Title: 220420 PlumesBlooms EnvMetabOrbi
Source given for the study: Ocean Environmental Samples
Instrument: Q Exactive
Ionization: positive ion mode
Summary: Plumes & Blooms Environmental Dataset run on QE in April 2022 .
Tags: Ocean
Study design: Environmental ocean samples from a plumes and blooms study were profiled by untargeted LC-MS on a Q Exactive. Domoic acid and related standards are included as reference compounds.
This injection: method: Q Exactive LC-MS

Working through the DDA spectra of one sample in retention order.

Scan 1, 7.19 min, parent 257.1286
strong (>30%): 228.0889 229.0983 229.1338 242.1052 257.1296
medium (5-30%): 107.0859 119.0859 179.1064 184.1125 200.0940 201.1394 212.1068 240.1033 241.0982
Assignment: Ion formula C15H17N2O2+; adduct and structure open. Estimated probability 1.00.
Peak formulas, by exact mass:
- m/z 107.0859 C8H11+
- m/z 119.0859 C9H11+
- m/z 179.1064 C11H15O2+ loss of C4H2N2
- m/z 184.1125 C13H14N+ loss of C2H3NO2
- m/z 200.0940 C12H12N2O+•
- m/z 201.1394 C13H17N2+ loss of C2O2
- m/z 212.1068 C14H14NO+ loss of CH3NO
- m/z 228.0889 C13H12N2O2+•
- m/z 229.0983 C13H13N2O2+ loss of C2H4
- m/z 229.1338 C14H17N2O+ loss of CO
- m/z 241.0982 C14H13N2O2+ loss of CH4
- m/z 242.1052 C14H14N2O2+•
- m/z 257.1296 precursor

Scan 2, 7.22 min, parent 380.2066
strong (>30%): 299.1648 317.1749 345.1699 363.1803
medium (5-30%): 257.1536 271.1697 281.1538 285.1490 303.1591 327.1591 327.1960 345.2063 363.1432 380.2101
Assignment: Ion C20H30NO6+, likely [M+NH4]+ of C20H26O6; structure open. Estimated probability 0.97.
Peak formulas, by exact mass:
- m/z 257.1536 C17H21O2+
- m/z 271.1697 C18H23O2+
- m/z 281.1538 C19H21O2+ loss of CH9NO4
- m/z 285.1490 C18H21O3+ loss of C2H9NO3
- m/z 299.1648 C19H23O3+ loss of CH7NO3
- m/z 303.1591 C18H23O4+ loss of C2H7NO2
- m/z 317.1749 C19H25O4+ loss of CH5NO2
- m/z 327.1591 C20H23O4+ loss of 2 H2O + NH3
- m/z 345.1699 C20H25O5+ loss of H2O + NH3
- m/z 363.1803 C20H27O6+ loss of NH3
- m/z 380.2101 precursor

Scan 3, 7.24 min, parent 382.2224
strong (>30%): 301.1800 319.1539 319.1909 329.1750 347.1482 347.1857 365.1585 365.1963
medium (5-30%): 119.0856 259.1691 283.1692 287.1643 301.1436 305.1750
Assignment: Ion C20H32NO6+, likely [M+NH4]+ of C20H28O6; structure open. Estimated probability 0.96.
Peak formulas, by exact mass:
- m/z 119.0856 C9H11+
- m/z 259.1691 C17H23O2+
- m/z 283.1692 C19H23O2+ loss of CH9NO4
- m/z 287.1643 C18H23O3+ loss of C2H9NO3
- m/z 301.1436 C18H21O4+ loss of C2H11NO2
- m/z 301.1800 C19H25O3+ loss of CH7NO3
- m/z 305.1750 C18H25O4+ loss of C2H7NO2
- m/z 319.1539 C18H23O5+ loss of C2H9NO
- m/z 319.1909 C19H27O4+ loss of CH5NO2
- m/z 329.1750 C20H25O4+ loss of 2 H2O + NH3
- m/z 347.1857 C20H27O5+ loss of H2O + NH3
- m/z 365.1963 C20H29O6+ loss of NH3

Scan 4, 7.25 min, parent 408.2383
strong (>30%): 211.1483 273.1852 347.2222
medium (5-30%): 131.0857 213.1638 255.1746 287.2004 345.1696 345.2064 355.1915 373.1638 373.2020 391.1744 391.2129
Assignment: Ion C22H34NO6+, likely [M+NH4]+ of C22H30O6; structure open. Estimated probability 0.98.
Peak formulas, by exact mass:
- m/z 131.0857 C10H11+
- m/z 211.1483 C16H19+
- m/z 213.1638 C16H21+
- m/z 255.1746 C18H23O+
- m/z 273.1852 C18H25O2+
- m/z 287.2004 C19H27O2+
- m/z 345.1696 C20H25O5+ loss of C2H9NO
- m/z 345.2064 C21H29O4+ loss of CH5NO2
- m/z 347.2222 C21H31O4+ loss of CH3NO2
- m/z 355.1915 C22H27O4+ loss of 2 H2O + NH3
- m/z 373.2020 C22H29O5+ loss of H2O + NH3
- m/z 391.2129 C22H31O6+ loss of NH3

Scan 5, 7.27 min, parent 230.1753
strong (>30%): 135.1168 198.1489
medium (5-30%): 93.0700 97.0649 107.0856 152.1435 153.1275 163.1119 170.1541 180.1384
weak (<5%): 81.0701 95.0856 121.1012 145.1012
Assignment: Ion formula C12H24NO3+; adduct and structure open. Class: Fatty Acyls. Estimated probability 1.00.
Peak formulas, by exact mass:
- m/z 81.0701 C6H9+
- m/z 93.0700 C7H9+
- m/z 95.0856 C7H11+
- m/z 97.0649 C6H9O+
- m/z 107.0856 C8H11+
- m/z 135.1168 C10H15+ loss of C2H9NO3
- m/z 152.1435 C10H18N+ loss of C2H6O3
- m/z 153.1275 C10H17O+ loss of C2H7NO2
- m/z 163.1119 C11H15O+ loss of CH9NO2
- m/z 170.1541 C10H20NO+ loss of C2H4O2
- m/z 180.1384 C11H18NO+ loss of CH6O2
- m/z 198.1489 C11H20NO2+ loss of CH4O

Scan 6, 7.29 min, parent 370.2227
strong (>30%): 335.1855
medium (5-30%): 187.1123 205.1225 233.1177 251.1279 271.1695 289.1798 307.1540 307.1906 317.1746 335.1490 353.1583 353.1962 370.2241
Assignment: Ion C19H32NO6+, likely [M+NH4]+ of C19H28O6; structure open. Estimated probability 0.95.
Peak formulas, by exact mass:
- m/z 187.1123 C13H15O+
- m/z 205.1225 C13H17O2+
- m/z 251.1279 C14H19O4+
- m/z 271.1695 C18H23O2+ loss of CH9NO4
- m/z 289.1798 C18H25O3+ loss of CH7NO3
- m/z 307.1540 C17H23O5+ loss of C2H9NO
- m/z 307.1906 C18H27O4+ loss of CH5NO2
- m/z 317.1746 C19H25O4+ loss of 2 H2O + NH3
- m/z 335.1855 C19H27O5+ loss of H2O + NH3
- m/z 353.1962 C19H29O6+ loss of NH3
- m/z 370.2241 precursor

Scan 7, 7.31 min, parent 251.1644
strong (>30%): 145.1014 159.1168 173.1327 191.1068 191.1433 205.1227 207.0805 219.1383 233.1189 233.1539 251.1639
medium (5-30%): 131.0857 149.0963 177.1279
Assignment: Ion C15H23O3+, likely [M+H]+ of C15H22O3; structure open. Estimated probability 0.89.
Peak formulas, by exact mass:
- m/z 131.0857 C10H11+
- m/z 145.1014 C11H13+
- m/z 149.0963 C10H13O+
- m/z 159.1168 C12H15+ loss of C3H8O3
- m/z 173.1327 C13H17+ loss of C2H6O3
- m/z 177.1279 C12H17O+ loss of C3H6O2
- m/z 191.1068 C12H15O2+ loss of C3H8O
- m/z 191.1433 C13H19O+ loss of C2H4O2
- m/z 205.1227 C13H17O2+ loss of C2H6O
- m/z 219.1383 C14H19O2+ loss of CH4O
- m/z 233.1539 C15H21O2+ loss of H2O
- m/z 251.1639 precursor

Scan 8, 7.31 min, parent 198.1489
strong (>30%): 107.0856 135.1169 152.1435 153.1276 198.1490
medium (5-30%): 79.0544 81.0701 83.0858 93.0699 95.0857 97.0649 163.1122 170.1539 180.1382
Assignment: Ion formula C11H20NO2+; adduct and structure open. Estimated probability 1.00.
Peak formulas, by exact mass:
- m/z 79.0544 C6H7+
- m/z 81.0701 C6H9+
- m/z 83.0858 C6H11+
- m/z 93.0699 C7H9+
- m/z 95.0857 C7H11+
- m/z 97.0649 C6H9O+
- m/z 107.0856 C8H11+ loss of C3H9NO2
- m/z 135.1169 C10H15+ loss of CH5NO2
- m/z 152.1435 C10H18N+ loss of CH2O2
- m/z 153.1276 C10H17O+ loss of CH3NO
- m/z 163.1122 C11H15O+ loss of H2O + NH3
- m/z 170.1539 C10H20NO+ loss of CO
- m/z 180.1382 C11H18NO+ loss of H2O
- m/z 198.1490 precursor

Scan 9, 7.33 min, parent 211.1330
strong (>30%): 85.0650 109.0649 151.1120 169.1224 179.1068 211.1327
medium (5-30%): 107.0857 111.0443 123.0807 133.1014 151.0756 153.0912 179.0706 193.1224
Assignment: Ion formula C12H19O3+; adduct and structure open. Estimated probability 1.00.
Peak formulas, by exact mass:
- m/z 85.0650 C5H9O+
- m/z 107.0857 C8H11+
- m/z 109.0649 C7H9O+
- m/z 111.0443 C6H7O2+
- m/z 123.0807 C8H11O+ loss of C4H8O2
- m/z 133.1014 C10H13+ loss of C2H6O3
- m/z 151.0756 C9H11O2+ loss of C3H8O
- m/z 151.1120 C10H15O+ loss of C2H4O2
- m/z 153.0912 C9H13O2+ loss of C3H6O
- m/z 169.1224 C10H17O2+ loss of C2H2O
- m/z 179.1068 C11H15O2+ loss of CH4O
- m/z 193.1224 C12H17O2+ loss of H2O
- m/z 211.1327 precursor

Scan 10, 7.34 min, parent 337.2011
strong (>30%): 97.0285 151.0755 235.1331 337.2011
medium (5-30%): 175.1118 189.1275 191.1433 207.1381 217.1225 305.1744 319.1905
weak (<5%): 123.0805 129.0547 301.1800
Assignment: Ion C19H29O5+, likely [M+H]+ of C19H28O5; structure open. Estimated probability 0.83.
Peak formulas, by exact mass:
- m/z 97.0285 C5H5O2+
- m/z 123.0805 C8H11O+
- m/z 129.0547 C6H9O3+
- m/z 151.0755 C9H11O2+
- m/z 175.1118 C12H15O+
- m/z 189.1275 C13H17O+
- m/z 191.1433 C13H19O+
- m/z 207.1381 C13H19O2+
- m/z 217.1225 C14H17O2+
- m/z 235.1331 C14H19O3+
- m/z 301.1800 C19H25O3+ loss of 2 H2O
- m/z 305.1744 C18H25O4+ loss of CH4O
- m/z 319.1905 C19H27O4+ loss of H2O
- m/z 337.2011 precursor

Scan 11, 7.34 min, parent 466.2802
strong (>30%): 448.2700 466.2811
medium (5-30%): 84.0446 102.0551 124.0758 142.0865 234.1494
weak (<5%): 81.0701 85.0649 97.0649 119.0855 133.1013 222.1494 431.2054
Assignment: Ion formula C25H40NO7+; adduct and structure open. Estimated probability 1.00.
Peak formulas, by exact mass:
- m/z 84.0446 C4H6NO+
- m/z 97.0649 C6H9O+
- m/z 102.0551 C4H8NO2+
- m/z 124.0758 C7H10NO+
- m/z 142.0865 C7H12NO2+
- m/z 222.1494 C13H20NO2+
- m/z 234.1494 C14H20NO2+
- m/z 448.2700 C25H38NO6+ loss of H2O
- m/z 466.2811 precursor

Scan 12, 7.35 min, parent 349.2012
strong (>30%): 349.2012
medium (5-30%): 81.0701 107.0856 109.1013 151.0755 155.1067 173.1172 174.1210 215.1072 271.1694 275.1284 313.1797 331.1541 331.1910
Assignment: Ion formula C20H29O5+; adduct and structure open. Estimated probability 0.99.
Peak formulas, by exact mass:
- m/z 81.0701 C6H9+
- m/z 107.0856 C8H11+
- m/z 109.1013 C8H13+
- m/z 151.0755 C9H11O2+
- m/z 155.1067 C9H15O2+
- m/z 173.1172 C9H17O3+
- m/z 215.1072 C14H15O2+
- m/z 271.1694 C18H23O2+ loss of C2H6O3
- m/z 275.1284 C16H19O4+ loss of C4H10O
- m/z 313.1797 C20H25O3+ loss of 2 H2O
- m/z 331.1910 C20H27O4+ loss of H2O
- m/z 349.2012 precursor

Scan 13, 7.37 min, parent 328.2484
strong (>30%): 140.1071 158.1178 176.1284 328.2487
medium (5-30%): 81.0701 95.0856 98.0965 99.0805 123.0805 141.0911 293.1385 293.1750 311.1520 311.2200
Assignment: Ion formula C18H34NO4+; adduct and structure open. Estimated probability 1.00.
Peak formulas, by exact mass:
- m/z 81.0701 C6H9+
- m/z 95.0856 C7H11+
- m/z 98.0965 C6H12N+
- m/z 99.0805 C6H11O+
- m/z 123.0805 C8H11O+
- m/z 140.1071 C8H14NO+
- m/z 141.0911 C8H13O2+
- m/z 158.1178 C8H16NO2+
- m/z 176.1284 C8H18NO3+
- m/z 328.2487 precursor

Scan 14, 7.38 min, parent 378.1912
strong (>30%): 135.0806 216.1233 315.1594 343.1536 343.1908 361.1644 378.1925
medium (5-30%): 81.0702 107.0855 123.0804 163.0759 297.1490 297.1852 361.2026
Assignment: Ion formula C20H28NO6+; adduct and structure open. Another ion of the same compound would help confirm this. Estimated probability 0.93.
Peak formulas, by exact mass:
- m/z 81.0702 C6H9+
- m/z 107.0855 C8H11+
- m/z 123.0804 C8H11O+
- m/z 135.0806 C9H11O+
- m/z 163.0759 C10H11O2+
- m/z 216.1233 C10H18NO4+
- m/z 297.1490 C19H21O3+ loss of CH7NO3
- m/z 315.1594 C19H23O4+ loss of CH5NO2
- m/z 343.1536 C20H23O5+ loss of H2O + NH3
- m/z 361.1644 C20H25O6+ loss of NH3
- m/z 378.1925 precursor

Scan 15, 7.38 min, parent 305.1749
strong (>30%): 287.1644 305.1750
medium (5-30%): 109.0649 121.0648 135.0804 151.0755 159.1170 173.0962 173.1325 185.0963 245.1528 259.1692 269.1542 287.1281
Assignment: Ion formula C18H25O4+; adduct and structure open. Estimated probability 1.00.
Peak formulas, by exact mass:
- m/z 109.0649 C7H9O+
- m/z 121.0648 C8H9O+
- m/z 135.0804 C9H11O+
- m/z 151.0755 C9H11O2+
- m/z 159.1170 C12H15+
- m/z 173.0962 C12H13O+
- m/z 173.1325 C13H17+
- m/z 185.0963 C13H13O+
- m/z 245.1528 C16H21O2+ loss of C2H4O2
- m/z 259.1692 C17H23O2+ loss of CH2O2
- m/z 269.1542 C18H21O2+ loss of 2 H2O
- m/z 287.1644 C18H23O3+ loss of H2O
- m/z 305.1750 precursor

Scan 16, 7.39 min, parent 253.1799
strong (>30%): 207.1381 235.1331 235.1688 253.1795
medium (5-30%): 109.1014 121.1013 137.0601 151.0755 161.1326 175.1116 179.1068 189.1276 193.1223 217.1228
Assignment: Ion C15H25O3+, likely [M+H]+ of C15H24O3; structure open. Estimated probability 0.91.
Peak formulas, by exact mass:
- m/z 109.1014 C8H13+
- m/z 121.1013 C9H13+
- m/z 137.0601 C8H9O2+
- m/z 151.0755 C9H11O2+
- m/z 161.1326 C12H17+ loss of C3H8O3
- m/z 175.1116 C12H15O+ loss of C3H10O2
- m/z 179.1068 C11H15O2+ loss of C4H10O
- m/z 189.1276 C13H17O+ loss of C2H8O2
- m/z 193.1223 C12H17O2+ loss of C3H8O
- m/z 207.1381 C13H19O2+ loss of C2H6O
- m/z 235.1688 C15H23O2+ loss of H2O
- m/z 253.1795 precursor

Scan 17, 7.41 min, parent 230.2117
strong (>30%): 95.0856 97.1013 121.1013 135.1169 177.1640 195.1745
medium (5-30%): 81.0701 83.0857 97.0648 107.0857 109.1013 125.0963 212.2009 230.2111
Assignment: Ion formula C13H28NO2+; adduct and structure open. Estimated probability 0.99.
Peak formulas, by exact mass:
- m/z 81.0701 C6H9+
- m/z 83.0857 C6H11+
- m/z 95.0856 C7H11+
- m/z 97.0648 C6H9O+
- m/z 97.1013 C7H13+
- m/z 107.0857 C8H11+
- m/z 109.1013 C8H13+
- m/z 121.1013 C9H13+
- m/z 125.0963 C8H13O+
- m/z 135.1169 C10H15+ loss of C3H13NO2
- m/z 177.1640 C13H21+ loss of 2 H2O + NH3
- m/z 195.1745 C13H23O+ loss of H2O + NH3
- m/z 212.2009 C13H26NO+ loss of H2O
- m/z 230.2111 precursor

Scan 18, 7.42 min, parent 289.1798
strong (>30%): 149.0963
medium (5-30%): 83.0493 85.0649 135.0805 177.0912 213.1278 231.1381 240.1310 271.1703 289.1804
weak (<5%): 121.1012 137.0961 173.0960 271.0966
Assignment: Ion formula C18H25O3+; adduct and structure open. Estimated probability 1.00.
Peak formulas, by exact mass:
- m/z 83.0493 C5H7O+
- m/z 85.0649 C5H9O+
- m/z 121.1012 C9H13+
- m/z 135.0805 C9H11O+
- m/z 137.0961 C9H13O+
- m/z 149.0963 C10H13O+
- m/z 173.0960 C12H13O+
- m/z 177.0912 C11H13O2+
- m/z 213.1278 C15H17O+ loss of C3H8O2
- m/z 231.1381 C15H19O2+ loss of C3H6O
- m/z 271.1703 C18H23O2+ loss of H2O
- m/z 289.1804 precursor

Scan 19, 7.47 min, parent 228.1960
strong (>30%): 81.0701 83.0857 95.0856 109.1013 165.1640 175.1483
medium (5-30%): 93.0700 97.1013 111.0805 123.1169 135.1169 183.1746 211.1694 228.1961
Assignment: Ion formula C13H26NO2+; adduct and structure open. Class: Fatty Acyls. Estimated probability 1.00.
Peak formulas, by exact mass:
- m/z 81.0701 C6H9+
- m/z 83.0857 C6H11+
- m/z 93.0700 C7H9+
- m/z 95.0856 C7H11+
- m/z 97.1013 C7H13+
- m/z 109.1013 C8H13+
- m/z 111.0805 C7H11O+
- m/z 123.1169 C9H15+
- m/z 135.1169 C10H15+ loss of C3H11NO2
- m/z 165.1640 C12H21+ loss of CH5NO2
- m/z 175.1483 C13H19+ loss of 2 H2O + NH3
- m/z 183.1746 C12H23O+ loss of CH3NO
- m/z 211.1694 C13H23O2+ loss of NH3
- m/z 228.1961 precursor

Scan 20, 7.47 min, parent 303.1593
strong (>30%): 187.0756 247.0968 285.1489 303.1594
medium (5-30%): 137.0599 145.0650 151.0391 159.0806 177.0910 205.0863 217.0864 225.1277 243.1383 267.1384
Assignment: Ion formula C18H23O4+; adduct and structure open. Estimated probability 1.00.
Peak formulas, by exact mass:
- m/z 137.0599 C8H9O2+
- m/z 145.0650 C10H9O+
- m/z 151.0391 C8H7O3+
- m/z 159.0806 C11H11O+
- m/z 177.0910 C11H13O2+
- m/z 187.0756 C12H11O2+
- m/z 205.0863 C12H13O3+ loss of C6H10O
- m/z 217.0864 C13H13O3+ loss of C5H10O
- m/z 225.1277 C16H17O+ loss of C2H6O3
- m/z 243.1383 C16H19O2+ loss of C2H4O2
- m/z 247.0968 C14H15O4+ loss of C4H8
- m/z 267.1384 C18H19O2+ loss of 2 H2O
- m/z 285.1489 C18H21O3+ loss of H2O
- m/z 303.1594 precursor

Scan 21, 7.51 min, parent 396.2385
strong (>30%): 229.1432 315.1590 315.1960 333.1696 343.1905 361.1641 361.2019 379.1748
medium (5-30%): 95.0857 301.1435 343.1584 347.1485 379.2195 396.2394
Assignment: Ion C21H34NO6+, likely [M+NH4]+ of C21H30O6; structure open. Estimated probability 0.94.
Peak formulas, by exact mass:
- m/z 95.0857 C7H11+
- m/z 229.1432 C12H21O4+
- m/z 301.1435 C18H21O4+ loss of C3H13NO2
- m/z 315.1590 C19H23O4+ loss of C2H11NO2
- m/z 315.1960 C20H27O3+ loss of CH7NO3
- m/z 333.1696 C19H25O5+ loss of C2H9NO
- m/z 343.1905 C21H27O4+ loss of 2 H2O + NH3
- m/z 361.2019 C21H29O5+ loss of H2O + NH3
- m/z 396.2394 precursor

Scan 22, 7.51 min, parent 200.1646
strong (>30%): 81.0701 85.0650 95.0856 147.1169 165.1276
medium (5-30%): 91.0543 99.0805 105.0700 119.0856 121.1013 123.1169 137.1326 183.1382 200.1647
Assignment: Ion formula C11H22NO2+; adduct and structure open. Estimated probability 0.96.
Peak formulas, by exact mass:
- m/z 81.0701 C6H9+
- m/z 85.0650 C5H9O+
- m/z 91.0543 C7H7+
- m/z 95.0856 C7H11+
- m/z 99.0805 C6H11O+
- m/z 105.0700 C8H9+ loss of C3H13NO2
- m/z 119.0856 C9H11+ loss of C2H11NO2
- m/z 121.1013 C9H13+ loss of C2H9NO2
- m/z 123.1169 C9H15+ loss of C2H7NO2
- m/z 137.1326 C10H17+ loss of CH5NO2
- m/z 147.1169 C11H15+ loss of 2 H2O + NH3
- m/z 165.1276 C11H17O+ loss of H2O + NH3
- m/z 183.1382 C11H19O2+ loss of NH3
- m/z 200.1647 precursor

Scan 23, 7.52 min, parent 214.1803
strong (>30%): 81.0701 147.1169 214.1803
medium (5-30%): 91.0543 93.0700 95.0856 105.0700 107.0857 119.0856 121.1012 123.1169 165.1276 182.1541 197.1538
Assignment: Ion formula C12H24NO2+; adduct and structure open. Estimated probability 1.00.
Peak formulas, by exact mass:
- m/z 81.0701 C6H9+
- m/z 91.0543 C7H7+
- m/z 93.0700 C7H9+
- m/z 95.0856 C7H11+
- m/z 105.0700 C8H9+
- m/z 107.0857 C8H11+
- m/z 119.0856 C9H11+ loss of C3H13NO2
- m/z 121.1012 C9H13+ loss of C3H11NO2
- m/z 123.1169 C9H15+ loss of C3H9NO2
- m/z 147.1169 C11H15+ loss of CH9NO2
- m/z 165.1276 C11H17O+ loss of CH7NO
- m/z 182.1541 C11H20NO+ loss of CH4O
- m/z 197.1538 C12H21O2+ loss of NH3
- m/z 214.1803 precursor

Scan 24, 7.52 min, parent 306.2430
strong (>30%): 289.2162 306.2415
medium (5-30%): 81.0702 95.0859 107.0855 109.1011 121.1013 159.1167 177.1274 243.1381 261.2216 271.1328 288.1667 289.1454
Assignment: Ion formula C19H32NO2+; adduct and structure open. Estimated probability 0.97.
Peak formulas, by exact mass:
- m/z 81.0702 C6H9+
- m/z 95.0859 C7H11+
- m/z 107.0855 C8H11+
- m/z 109.1011 C8H13+
- m/z 121.1013 C9H13+
- m/z 159.1167 C12H15+
- m/z 177.1274 C12H17O+
- m/z 261.2216 C18H29O+ loss of CH3NO
- m/z 289.2162 C19H29O2+ loss of NH3
- m/z 306.2415 precursor

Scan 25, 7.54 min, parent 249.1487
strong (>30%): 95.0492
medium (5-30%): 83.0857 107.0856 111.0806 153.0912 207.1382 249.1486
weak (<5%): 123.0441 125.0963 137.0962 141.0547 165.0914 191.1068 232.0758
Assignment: Ion formula C15H21O3+; adduct and structure open. Estimated probability 1.00.
Peak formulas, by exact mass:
- m/z 83.0857 C6H11+
- m/z 95.0492 C6H7O+
- m/z 107.0856 C8H11+
- m/z 111.0806 C7H11O+
- m/z 153.0912 C9H13O2+ loss of C6H8O
- m/z 207.1382 C13H19O2+ loss of C2H2O
- m/z 249.1486 precursor

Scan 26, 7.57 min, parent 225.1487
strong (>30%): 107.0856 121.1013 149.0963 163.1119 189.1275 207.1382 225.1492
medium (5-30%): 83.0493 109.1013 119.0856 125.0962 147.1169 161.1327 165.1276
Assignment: Ion C13H21O3+, likely [M+H]+ of C13H20O3; structure open. Estimated probability 0.79.
Peak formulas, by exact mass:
- m/z 83.0493 C5H7O+
- m/z 107.0856 C8H11+
- m/z 109.1013 C8H13+
- m/z 119.0856 C9H11+
- m/z 121.1013 C9H13+
- m/z 125.0962 C8H13O+
- m/z 147.1169 C11H15+ loss of C2H6O3
- m/z 149.0963 C10H13O+ loss of C3H8O2
- m/z 161.1327 C12H17+ loss of CH2O2 + H2O
- m/z 163.1119 C11H15O+ loss of C2H6O2
- m/z 165.1276 C11H17O+ loss of C2H4O2
- m/z 189.1275 C13H17O+ loss of 2 H2O
- m/z 207.1382 C13H19O2+ loss of H2O
- m/z 225.1492 precursor

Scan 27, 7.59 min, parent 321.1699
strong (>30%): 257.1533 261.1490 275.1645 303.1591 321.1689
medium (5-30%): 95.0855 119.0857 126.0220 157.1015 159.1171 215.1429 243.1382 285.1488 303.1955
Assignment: Ion C18H25O5+, likely [M+H]+ of C18H24O5; structure open. Estimated probability 0.88.
Peak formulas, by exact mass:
- m/z 95.0855 C7H11+
- m/z 119.0857 C9H11+
- m/z 157.1015 C12H13+
- m/z 159.1171 C12H15+
- m/z 215.1429 C15H19O+
- m/z 243.1382 C16H19O2+ loss of C2H6O3
- m/z 257.1533 C17H21O2+ loss of CH2O2 + H2O
- m/z 261.1490 C16H21O3+ loss of C2H4O2
- m/z 275.1645 C17H23O3+ loss of CH2O2
- m/z 285.1488 C18H21O3+ loss of 2 H2O
- m/z 303.1591 C18H23O4+ loss of H2O
- m/z 321.1689 precursor

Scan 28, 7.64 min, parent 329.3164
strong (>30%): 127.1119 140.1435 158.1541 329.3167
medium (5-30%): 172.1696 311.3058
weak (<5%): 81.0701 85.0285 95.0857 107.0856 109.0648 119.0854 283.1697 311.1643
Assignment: Best ion formula, uncertain: C19H41N2O2+. Estimated probability 0.52.
Peak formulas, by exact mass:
- m/z 81.0701 C6H9+
- m/z 85.0285 C4H5O2+
- m/z 95.0857 C7H11+
- m/z 107.0856 C8H11+
- m/z 109.0648 C7H9O+
- m/z 119.0854 C9H11+
- m/z 127.1119 C8H15O+
- m/z 140.1435 C9H18N+
- m/z 158.1541 C9H20NO+
- m/z 172.1696 C10H22NO+
- m/z 311.3058 C19H39N2O+ loss of H2O
- m/z 329.3167 precursor

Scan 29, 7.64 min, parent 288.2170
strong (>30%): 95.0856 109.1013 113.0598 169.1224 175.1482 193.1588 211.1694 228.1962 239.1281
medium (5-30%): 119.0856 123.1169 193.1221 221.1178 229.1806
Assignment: Ion formula C15H30NO4+; adduct and structure open. Estimated probability 0.97.
Peak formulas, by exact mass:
- m/z 95.0856 C7H11+
- m/z 109.1013 C8H13+
- m/z 113.0598 C6H9O2+
- m/z 119.0856 C9H11+
- m/z 123.1169 C9H15+
- m/z 169.1224 C10H17O2+
- m/z 175.1482 C13H19+
- m/z 193.1221 C12H17O2+ loss of C3H13NO2
- m/z 193.1588 C13H21O+ loss of C2H9NO3
- m/z 211.1694 C13H23O2+ loss of C2H7NO2
- m/z 228.1962 C13H26NO2+ loss of C2H4O2
- m/z 229.1806 C13H25O3+ loss of C2H5NO

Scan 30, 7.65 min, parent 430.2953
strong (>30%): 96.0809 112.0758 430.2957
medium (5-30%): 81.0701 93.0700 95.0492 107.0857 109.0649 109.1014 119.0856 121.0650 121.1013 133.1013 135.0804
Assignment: Ion formula C26H40NO4+; adduct and structure open. Estimated probability 1.00.
Peak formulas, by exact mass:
- m/z 81.0701 C6H9+
- m/z 93.0700 C7H9+
- m/z 95.0492 C6H7O+
- m/z 96.0809 C6H10N+
- m/z 107.0857 C8H11+
- m/z 109.0649 C7H9O+
- m/z 109.1014 C8H13+
- m/z 112.0758 C6H10NO+
- m/z 119.0856 C9H11+
- m/z 121.0650 C8H9O+
- m/z 121.1013 C9H13+
- m/z 133.1013 C10H13+
- m/z 135.0804 C9H11O+
- m/z 430.2957 precursor
